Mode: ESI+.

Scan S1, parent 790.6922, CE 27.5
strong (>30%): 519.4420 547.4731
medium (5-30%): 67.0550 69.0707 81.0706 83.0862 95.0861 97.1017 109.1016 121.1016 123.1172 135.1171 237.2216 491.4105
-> [M+NH4]+ of TG 46:3, C49H88O6 (rule-based lipid annotation). Sum composition; the individual chains are not resolved. Eluted at 17.3 min.
Fragment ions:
- 67.0550 C5H7+
- 69.0707 C5H9+
- 81.0706 C6H9+
- 83.0862 C6H11+
- 95.0861 C7H11+
- 97.1017 C7H13+
- 109.1016 C8H13+
- 121.1016 C9H13+
- 123.1172 C9H15+
- 135.1171 C10H15+
- 237.2216 C16H29O+
- 491.4105 C31H55O4+
- 519.4420 C33H59O4+
- 547.4731 C35H63O4+

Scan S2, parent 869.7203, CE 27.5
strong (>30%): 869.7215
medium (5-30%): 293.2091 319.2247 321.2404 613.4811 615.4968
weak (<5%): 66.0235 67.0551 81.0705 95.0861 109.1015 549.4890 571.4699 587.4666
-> Tentative composition C53H98NaO7+. Eluted at 17.3 min.
Fragment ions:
- 67.0551 C5H7+
- 81.0705 C6H9+
- 95.0861 C7H11+
- 109.1015 C8H13+
- 293.2091 C16H30NaO3+
- 319.2247 C18H32NaO3+
- 321.2404 C18H34NaO3+
- 571.4699 C35H64NaO4+
- 587.4666 C35H64NaO5+
- 613.4811 C37H66NaO5+
- 615.4968 C37H68NaO5+
- 869.7215 C53H98NaO7+ precursor

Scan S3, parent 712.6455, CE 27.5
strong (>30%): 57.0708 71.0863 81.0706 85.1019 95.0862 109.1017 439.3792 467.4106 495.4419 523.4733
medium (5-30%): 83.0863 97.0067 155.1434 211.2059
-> triacylglycerol; TG 40:0; C43H82O6; [M+NH4]+. Only the total of carbons and double bonds is known. Eluted at 17.3 min.
Fragment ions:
- 57.0708 C4H9+
- 71.0863 C5H11+
- 81.0706 C6H9+
- 83.0863 C6H11+
- 85.1019 C6H13+
- 95.0862 C7H11+
- 109.1017 C8H13+
- 155.1434 C10H19O+
- 211.2059 C14H27O+
- 439.3792 C27H51O4+
- 467.4106 C29H55O4+
- 495.4419 C31H59O4+
- 523.4733 C33H63O4+ (loss of C10H23NO2)

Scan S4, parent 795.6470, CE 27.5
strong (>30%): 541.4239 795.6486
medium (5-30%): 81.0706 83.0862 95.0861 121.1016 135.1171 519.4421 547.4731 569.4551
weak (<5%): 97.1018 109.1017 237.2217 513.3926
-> C49H88NaO6+; most likely C49H88O6 as [M+Na]+. No structure assigned. Eluted at 17.3 min.
Fragment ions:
- 81.0706 C6H9+
- 83.0862 C6H11+
- 95.0861 C7H11+
- 97.1018 C7H13+
- 109.1017 C8H13+
- 121.1016 C9H13+
- 135.1171 C10H15+
- 237.2217 C16H29O+
- 513.3926 C31H54NaO4+
- 541.4239 C33H58NaO4+
- 569.4551 C35H62NaO4+
- 795.6486 C49H88NaO6+ precursor

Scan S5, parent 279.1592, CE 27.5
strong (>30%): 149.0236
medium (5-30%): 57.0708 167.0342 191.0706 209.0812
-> C16H23O4+; most likely C16H22O4 as [M+H]+. No structure assigned. Likely class: Benzene and substituted derivatives. Eluted at 17.3 min.
Fragment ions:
- 57.0708 C4H9+
- 149.0236 C8H5O3+ (loss of C8H18O)
- 167.0342 C8H7O4+ (loss of C8H16)
- 191.0706 C11H11O3+ (loss of C5H12O)
- 209.0812 C11H13O4+ (loss of C5H10)
Structure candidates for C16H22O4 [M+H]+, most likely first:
- 6% 2-O-pentan-2-yl 1-O-propyl benzene-1,2-dicarboxylate, CCCOC(=O)c1ccccc1C(=O)OC(C)CCC
- 4% Dibutyl phthalate, CCCCOC(=O)c1ccccc1C(=O)OCCCC
- 3% Diisobutyl phthalate, CC(C)COC(=O)c1ccccc1C(=O)OCC(C)C
- 87% none of these

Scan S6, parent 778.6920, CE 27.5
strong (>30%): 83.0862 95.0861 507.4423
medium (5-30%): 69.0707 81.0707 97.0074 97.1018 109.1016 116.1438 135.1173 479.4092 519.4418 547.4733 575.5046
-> Composition C48H92NO6+; not identified further. Eluted at 17.3 min.
Fragment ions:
- 69.0707 C5H9+
- 81.0707 C6H9+
- 83.0862 C6H11+
- 95.0861 C7H11+
- 97.1018 C7H13+
- 109.1016 C8H13+
- 135.1173 C10H15+
- 507.4423 C32H59O4+
- 519.4418 C33H59O4+
- 547.4733 C35H63O4+
- 575.5046 C37H67O4+

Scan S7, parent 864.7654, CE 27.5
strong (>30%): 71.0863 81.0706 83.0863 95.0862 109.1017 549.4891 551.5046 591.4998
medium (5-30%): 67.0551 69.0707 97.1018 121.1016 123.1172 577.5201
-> Composition C53H102NO7+; not identified further. Eluted at 17.4 min.
Fragment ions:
- 67.0551 C5H7+
- 69.0707 C5H9+
- 71.0863 C5H11+
- 81.0706 C6H9+
- 83.0863 C6H11+
- 95.0862 C7H11+
- 97.1018 C7H13+
- 109.1017 C8H13+
- 121.1016 C9H13+
- 123.1172 C9H15+
- 549.4891 C35H65O4+
- 551.5046 C35H67O4+
- 577.5201 C37H69O4+
- 591.4998 C37H67O5+

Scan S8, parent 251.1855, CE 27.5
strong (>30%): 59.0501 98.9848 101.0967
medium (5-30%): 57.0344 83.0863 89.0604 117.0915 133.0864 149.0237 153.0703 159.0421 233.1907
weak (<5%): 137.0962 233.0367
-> C12H27O5+; most likely C12H26O5 as [M+H]+. No structure assigned. Eluted at 17.4 min.
Fragment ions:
- 57.0344 C3H5O+ (loss of C9H22O4)
- 59.0501 C3H7O+ (loss of C9H20O4)
- 83.0863 C6H11+ (loss of C6H16O5)
- 89.0604 C4H9O2+ (loss of C8H18O3)
- 101.0967 C6H13O+ (loss of C6H14O4)
- 117.0915 C6H13O2+ (loss of C6H14O3)
- 133.0864 C6H13O3+ (loss of C6H14O2)
- 137.0962 C9H13O+ (loss of C3H14O4)
Structure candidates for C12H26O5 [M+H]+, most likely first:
- 31% Tetrapropylene glycol, CC(O)COC(C)COC(C)COC(C)CO
- 6% 1-[2-[2-(2-hydroxypropoxy)propoxy]propoxy]propan-2-ol, CC(O)COCC(C)OCC(C)OCC(C)O
- 5% 3-[3-[3-(3-hydroxypropoxy)propoxy]propoxy]propan-1-ol, OCCCOCCCOCCCOCCCO
- 3% CC(O)COC(C)COCC(C)OCC(C)O
- 55% none of these

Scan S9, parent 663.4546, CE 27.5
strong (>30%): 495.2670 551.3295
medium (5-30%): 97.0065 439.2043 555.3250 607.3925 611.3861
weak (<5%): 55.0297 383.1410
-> [M+H]+ of Tris(2,4-di-tert-butylphenyl)phosphate (C42H63O4P); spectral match. CC(C)(C)c1cc(C(C)(C)C)ccc1OP(=O)(Oc1ccc(C(C)(C)C)cc1C(C)(C)C)Oc1ccc(C(C)(C)C)cc1C(C)(C)C. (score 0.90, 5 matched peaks). Eluted at 17.4 min.
Fragment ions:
- 383.1410 C22H24O4P+
- 439.2043 C26H32O4P+
- 495.2670 C30H40O4P+ (loss of C12H24)
- 551.3295 C34H48O4P+ (loss of C8H16)
- 607.3925 C38H56O4P+ (loss of C4H8)

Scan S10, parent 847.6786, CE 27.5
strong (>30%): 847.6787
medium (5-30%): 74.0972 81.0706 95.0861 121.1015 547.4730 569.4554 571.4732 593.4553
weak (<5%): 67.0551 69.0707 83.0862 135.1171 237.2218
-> C53H92NaO6+; most likely C53H92O6 as [M+Na]+. No structure assigned. Eluted at 17.4 min.
Fragment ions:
- 67.0551 C5H7+
- 69.0707 C5H9+
- 81.0706 C6H9+
- 83.0862 C6H11+
- 95.0861 C7H11+
- 121.1015 C9H13+
- 135.1171 C10H15+
- 237.2218 C16H29O+
- 569.4554 C35H62NaO4+
- 593.4553 C37H62NaO4+
- 847.6787 C53H92NaO6+ precursor

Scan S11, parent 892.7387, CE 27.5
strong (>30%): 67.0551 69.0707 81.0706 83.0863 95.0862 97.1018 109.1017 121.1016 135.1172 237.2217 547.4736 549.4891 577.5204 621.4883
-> C57H98NO6+; most likely C57H94O6 as [M+NH4]+. No structure assigned. Eluted at 17.4 min.
Fragment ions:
- 67.0551 C5H7+
- 69.0707 C5H9+
- 81.0706 C6H9+
- 83.0863 C6H11+
- 95.0862 C7H11+
- 97.1018 C7H13+
- 109.1017 C8H13+
- 121.1016 C9H13+
- 135.1172 C10H15+
- 237.2217 C16H29O+
- 547.4736 C35H63O4+
- 549.4891 C35H65O4+
- 577.5204 C37H69O4+
- 621.4883 C41H65O4+

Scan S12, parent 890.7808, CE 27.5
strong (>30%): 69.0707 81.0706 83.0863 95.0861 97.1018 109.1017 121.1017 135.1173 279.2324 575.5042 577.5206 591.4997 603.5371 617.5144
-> Tentative composition C55H104NO7+. Eluted at 17.4 min.
Fragment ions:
- 69.0707 C5H9+
- 81.0706 C6H9+
- 83.0863 C6H11+
- 95.0861 C7H11+
- 97.1018 C7H13+
- 109.1017 C8H13+
- 121.1017 C9H13+
- 135.1173 C10H15+
- 279.2324 C18H31O2+
- 575.5042 C37H67O4+
- 577.5206 C37H69O4+
- 591.4997 C37H67O5+
- 603.5371 C39H71O4+
- 617.5144 C39H69O5+

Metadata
Source: Homo sapiens
Acquired on: Thermo Q Exactive Orbitrap
Preparation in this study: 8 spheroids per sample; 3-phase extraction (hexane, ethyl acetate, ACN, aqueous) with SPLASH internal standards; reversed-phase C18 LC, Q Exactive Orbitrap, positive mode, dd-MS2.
Run details: extract: hexane phase; strain: TERT-hWA; material: Adipocyte spheroids; time: day 12; treatment: adipogenic differentiation cocktail; method: hexane phase; reversed phase C18; positive mode
Data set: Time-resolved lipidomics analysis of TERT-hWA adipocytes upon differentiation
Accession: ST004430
